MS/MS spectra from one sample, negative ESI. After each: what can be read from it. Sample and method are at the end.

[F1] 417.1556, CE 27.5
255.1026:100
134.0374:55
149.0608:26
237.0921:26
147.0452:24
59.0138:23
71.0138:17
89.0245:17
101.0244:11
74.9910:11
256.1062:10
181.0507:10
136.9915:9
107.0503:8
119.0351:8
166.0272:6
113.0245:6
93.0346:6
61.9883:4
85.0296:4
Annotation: Likely formula C22H26O8 ([M-H]-, ion C22H25O8-). Estimated probability 0.99.
Peak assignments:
  59.0138 C2H3O2-
  71.0138 C3H3O2-
  85.0296 C4H5O2-
  89.0245 C3H5O3-
  93.0346 C6H5O-
  101.0244 C4H5O3-
  107.0503 C7H7O-
  113.0245 C5H5O3-
  119.0351 C4H7O4-
  134.0374 C8H6O2-•
  147.0452 C9H7O2-
  149.0608 C9H9O2-
  181.0507 C9H9O4-
  237.0921 C16H13O2-
  255.1026 C16H15O3-

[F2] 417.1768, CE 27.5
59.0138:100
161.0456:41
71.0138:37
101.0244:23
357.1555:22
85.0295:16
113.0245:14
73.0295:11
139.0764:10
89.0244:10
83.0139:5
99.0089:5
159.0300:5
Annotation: The ion is C19H29O10-. Estimated probability 1.00.
Peak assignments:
  59.0138 C2H3O2-
  71.0138 C3H3O2-
  73.0295 C3H5O2-
  83.0139 C4H3O2-
  85.0295 C4H5O2-
  89.0244 C3H5O3-
  99.0089 C4H3O3-
  101.0244 C4H5O3-
  113.0245 C5H5O3-
  139.0764 C8H11O2-
  159.0300 C6H7O5-
  161.0456 C6H9O5-
  357.1555 C17H25O8- (loss of C2H4O2)

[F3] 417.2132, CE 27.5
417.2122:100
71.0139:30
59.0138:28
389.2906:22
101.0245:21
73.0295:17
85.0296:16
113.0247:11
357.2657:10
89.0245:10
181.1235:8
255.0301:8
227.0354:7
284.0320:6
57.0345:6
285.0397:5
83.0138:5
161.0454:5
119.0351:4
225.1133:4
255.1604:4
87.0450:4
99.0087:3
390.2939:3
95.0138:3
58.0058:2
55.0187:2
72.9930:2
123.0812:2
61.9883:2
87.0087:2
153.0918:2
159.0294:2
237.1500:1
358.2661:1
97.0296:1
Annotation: Likely formula C20H34O9 ([M-H]-, ion C20H33O9-). Estimated probability 0.91.
Peak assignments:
  55.0187 C3H3O-
  57.0345 C3H5O-
  59.0138 C2H3O2-
  71.0139 C3H3O2-
  72.9930 C2HO3-
  73.0295 C3H5O2-
  83.0138 C4H3O2-
  85.0296 C4H5O2-
  87.0087 C3H3O3-
  87.0450 C4H7O2-
  89.0245 C3H5O3-
  95.0138 C5H3O2-
  97.0296 C5H5O2-
  99.0087 C4H3O3-
  101.0245 C4H5O3-
  113.0247 C5H5O3-
  119.0351 C4H7O4-
  123.0812 C8H11O-
  153.0918 C9H13O2-
  159.0294 C6H7O5-
  161.0454 C6H9O5-
  181.1235 C11H17O2-
  225.1133 C12H17O4-
  227.0354 C13H7O4-
  237.1500 C14H21O3-
  255.1604 C14H23O4-
  417.2122 C20H33O9- precursor

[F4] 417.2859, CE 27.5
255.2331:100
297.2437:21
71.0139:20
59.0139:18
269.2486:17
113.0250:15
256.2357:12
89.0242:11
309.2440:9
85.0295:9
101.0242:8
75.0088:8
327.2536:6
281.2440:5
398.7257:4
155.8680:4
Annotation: The ion is C22H41O7-. Estimated probability 1.00.
Peak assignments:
  59.0139 C2H3O2-
  71.0139 C3H3O2-
  75.0088 C2H3O3-
  85.0295 C4H5O2-
  89.0242 C3H5O3-
  101.0242 C4H5O3-
  113.0250 C5H5O3-
  255.2331 C16H31O2-
  269.2486 C17H33O2-
  297.2437 C18H33O3-
  309.2440 C19H33O3-

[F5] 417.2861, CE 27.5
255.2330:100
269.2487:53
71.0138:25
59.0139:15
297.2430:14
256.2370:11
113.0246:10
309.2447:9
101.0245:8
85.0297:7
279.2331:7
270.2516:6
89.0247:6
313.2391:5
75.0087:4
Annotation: Likely formula C22H42O7 ([M-H]-, ion C22H41O7-). Estimated probability 0.96.
Candidates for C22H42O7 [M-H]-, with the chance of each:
  24% CCCCCCCCCCCCCCCC(=O)C1(O)OC(CO)C(O)C(O)C1O
  4% CCCCCCCCCCCCCCCC(=O)C(O)C(=O)C(O)C(O)C(O)CO (in silico)
  72% none of these
Peak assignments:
  59.0139 C2H3O2-
  71.0138 C3H3O2-
  75.0087 C2H3O3-
  85.0297 C4H5O2-
  89.0247 C3H5O3-
  101.0245 C4H5O3-
  113.0246 C5H5O3-
  255.2330 C16H31O2-
  269.2487 C17H33O2-
  279.2331 C18H31O2-
  309.2447 C19H33O3-
  313.2391 C18H33O4-

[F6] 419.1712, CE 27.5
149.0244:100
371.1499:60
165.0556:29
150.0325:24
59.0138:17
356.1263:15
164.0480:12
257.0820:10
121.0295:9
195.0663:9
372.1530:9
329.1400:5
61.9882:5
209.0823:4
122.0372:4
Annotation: Likely formula C22H28O8 ([M-H]-, ion C22H27O8-). Estimated probability 0.97.
Peak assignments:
  59.0138 C2H3O2-
  121.0295 C7H5O2-
  149.0244 C8H5O3-
  150.0325 C8H6O3-•
  164.0480 C9H8O3-•
  165.0556 C9H9O3-
  195.0663 C10H11O4-
  209.0823 C11H13O4-
  257.0820 C15H13O4-
  329.1400 C19H21O5- (loss of C3H6O3)
  371.1499 C21H23O6- (loss of CH4O2)

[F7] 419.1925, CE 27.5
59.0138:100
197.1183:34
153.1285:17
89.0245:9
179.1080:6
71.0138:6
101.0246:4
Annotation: The ion is C19H31O10-. Estimated probability 0.99.
Peak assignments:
  59.0138 C2H3O2-
  71.0138 C3H3O2-
  89.0245 C3H5O3-
  101.0246 C4H5O3-
  153.1285 C10H17O-
  179.1080 C11H15O2-
  197.1183 C11H17O3-

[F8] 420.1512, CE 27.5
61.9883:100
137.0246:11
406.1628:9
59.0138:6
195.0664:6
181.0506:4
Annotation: The ion is best explained as C17H26NO11-.
Peak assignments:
  59.0138 C2H3O2-
  137.0246 C7H5O3-
  181.0506 C9H9O4-
  195.0664 C10H11O4-

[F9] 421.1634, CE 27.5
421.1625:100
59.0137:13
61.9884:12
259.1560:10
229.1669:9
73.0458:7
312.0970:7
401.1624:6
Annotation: No confident match or formula.

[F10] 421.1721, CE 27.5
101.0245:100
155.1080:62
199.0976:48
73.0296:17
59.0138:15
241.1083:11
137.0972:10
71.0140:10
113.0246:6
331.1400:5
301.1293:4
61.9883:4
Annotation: Ion formula probably C18H29O11-. Estimated probability 0.77.
Peak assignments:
  59.0138 C2H3O2-
  71.0140 C3H3O2-
  73.0296 C3H5O2-
  101.0245 C4H5O3-
  113.0246 C5H5O3-
  137.0972 C9H13O-
  155.1080 C9H15O2-
  199.0976 C10H15O4-
  241.1083 C12H17O5-
  301.1293 C14H21O7-
  331.1400 C15H23O8- (loss of C3H6O3)

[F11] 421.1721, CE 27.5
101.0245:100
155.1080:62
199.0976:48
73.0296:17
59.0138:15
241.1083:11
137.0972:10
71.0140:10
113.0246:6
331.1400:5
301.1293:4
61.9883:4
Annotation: Ion formula probably C18H29O11-. Estimated probability 0.77.
Peak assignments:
  59.0138 C2H3O2-
  71.0140 C3H3O2-
  73.0296 C3H5O2-
  101.0245 C4H5O3-
  113.0246 C5H5O3-
  137.0972 C9H13O-
  155.1080 C9H15O2-
  199.0976 C10H15O4-
  241.1083 C12H17O5-
  301.1293 C14H21O7-
  331.1400 C15H23O8- (loss of C3H6O3)

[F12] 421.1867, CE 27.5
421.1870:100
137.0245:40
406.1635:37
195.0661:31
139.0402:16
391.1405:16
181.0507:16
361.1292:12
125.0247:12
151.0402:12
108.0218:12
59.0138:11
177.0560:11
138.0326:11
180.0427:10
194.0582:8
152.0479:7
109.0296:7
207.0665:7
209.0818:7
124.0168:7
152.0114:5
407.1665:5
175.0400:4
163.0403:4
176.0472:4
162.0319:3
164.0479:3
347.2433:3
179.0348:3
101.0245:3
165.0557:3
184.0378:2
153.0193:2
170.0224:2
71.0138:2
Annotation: Likely formula C22H30O8 ([M-H]-, ion C22H29O8-). Class: Dibenzylbutane lignans. Estimated probability 0.98.
Candidates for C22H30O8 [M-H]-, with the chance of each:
  20% 5,5'-Dimethoxysecoisolariciresinol, COc1cc(CC(CO)C(CO)Cc2cc(OC)c(O)c(OC)c2)cc(OC)c1O
  3% COCC(Cc1cc(OC)c(O)c(OC)c1)C(CO)Cc1cc(O)c(O)c(OC)c1 (in silico)
  77% none of these
Peak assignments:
  59.0138 C2H3O2-
  71.0138 C3H3O2-
  101.0245 C4H5O3-
  108.0218 C6H4O2-•
  109.0296 C6H5O2-
  124.0168 C6H4O3-•
  125.0247 C6H5O3-
  137.0245 C7H5O3-
  138.0326 C7H6O3-•
  139.0402 C7H7O3-
  151.0402 C8H7O3-
  152.0114 C7H4O4-•
  152.0479 C8H8O3-•
  153.0193 C7H5O4-
  163.0403 C9H7O3-
  165.0557 C9H9O3-
  175.0400 C10H7O3-
  177.0560 C10H9O3-
  179.0348 C9H7O4-
  180.0427 C9H8O4-•
  181.0507 C9H9O4-
  194.0582 C10H10O4-•
  195.0661 C10H11O4-
  207.0665 C11H11O4-
  209.0818 C11H13O4-
  361.1292 C19H21O7- (loss of C3H8O)
  391.1405 C20H23O8- (loss of C2H6)
  406.1635 C21H26O8-•
  421.1870 C22H29O8- precursor

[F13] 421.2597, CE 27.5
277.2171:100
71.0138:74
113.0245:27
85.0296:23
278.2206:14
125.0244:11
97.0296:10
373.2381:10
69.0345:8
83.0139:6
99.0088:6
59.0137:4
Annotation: Likely formula C24H38O6 ([M-H]-, ion C24H37O6-). Class: Fatty Acyls. Estimated probability 0.97.
Peak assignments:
  59.0137 C2H3O2-
  69.0345 C4H5O-
  71.0138 C3H3O2-
  83.0139 C4H3O2-
  85.0296 C4H5O2-
  97.0296 C5H5O2-
  99.0088 C4H3O3-
  113.0245 C5H5O3-
  125.0244 C6H5O3-
  277.2171 C18H29O2-

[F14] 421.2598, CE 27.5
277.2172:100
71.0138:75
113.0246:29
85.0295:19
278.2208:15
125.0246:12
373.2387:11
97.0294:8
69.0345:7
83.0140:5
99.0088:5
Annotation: Likely formula C24H38O6 ([M-H]-, ion C24H37O6-). Class: Fatty Acyls. Estimated probability 0.97.
Peak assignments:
  69.0345 C4H5O-
  71.0138 C3H3O2-
  83.0140 C4H3O2-
  85.0295 C4H5O2-
  97.0294 C5H5O2-
  99.0088 C4H3O3-
  113.0246 C5H5O3-
  125.0246 C6H5O3-
  277.2172 C18H29O2-
  373.2387 C23H33O4- (loss of CH4O2)

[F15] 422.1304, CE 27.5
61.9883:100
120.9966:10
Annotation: Unassigned.

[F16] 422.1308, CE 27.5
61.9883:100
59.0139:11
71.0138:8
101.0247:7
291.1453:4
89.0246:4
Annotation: Level 4: C16H24NO12-.
Peak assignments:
  59.0139 C2H3O2-
  71.0138 C3H3O2-
  89.0246 C3H5O3-
  101.0247 C4H5O3-
  291.1453 C13H23O7-

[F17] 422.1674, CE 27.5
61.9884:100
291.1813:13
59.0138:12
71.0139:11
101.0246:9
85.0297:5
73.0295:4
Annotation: Formula only (level 4): ion C17H28NO11-; adduct uncertain.
Peak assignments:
  59.0138 C2H3O2-
  71.0139 C3H3O2-
  73.0295 C3H5O2-
  85.0297 C4H5O2-
  101.0246 C4H5O3-
  291.1813 C14H27O6-

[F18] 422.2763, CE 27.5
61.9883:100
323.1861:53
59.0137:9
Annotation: Unknown.

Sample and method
Study organism: Laurus nobilis
Instrument: Q Exactive
Data set: Reference metabolome of Laurus nobilis, several tissues, redundant spectra removed
